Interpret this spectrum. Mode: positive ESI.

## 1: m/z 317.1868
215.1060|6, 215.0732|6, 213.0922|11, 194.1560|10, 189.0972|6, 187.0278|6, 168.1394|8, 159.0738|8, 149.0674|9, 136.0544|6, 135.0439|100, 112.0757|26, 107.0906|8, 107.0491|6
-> Ion C18H25N2O3+, likely [M+H]+ of C18H24N2O3; structure open. (p = 0.92). RT = 6.4 min.
Fragment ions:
m/z 215.1060 C14H15O2+ loss of C4H10N2O
m/z 213.0922 C14H13O2+ loss of C4H12N2O
m/z 194.1560 C12H20NO+ loss of C6H5NO2
m/z 168.1394 C10H18NO+ loss of C8H7NO2
m/z 135.0439 C8H7O2+ loss of C10H18N2O
m/z 112.0757 C6H10NO+
m/z 107.0491 C7H7O+

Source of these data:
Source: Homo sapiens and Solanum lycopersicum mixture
Instrument: maXis
Study design: Benchmark dataset of defined mixtures of four extracts (NIST human serum, two human fecal samples, tomato seedling) at different ratios, run in triplicate. Three chromatographic conditions were run on a qTOF to test ordination methods.
Serum percent: 50
Material: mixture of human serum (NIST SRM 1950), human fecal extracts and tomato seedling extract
Extract: 70/30 methanol/water, SPE Oasis HLB
Project: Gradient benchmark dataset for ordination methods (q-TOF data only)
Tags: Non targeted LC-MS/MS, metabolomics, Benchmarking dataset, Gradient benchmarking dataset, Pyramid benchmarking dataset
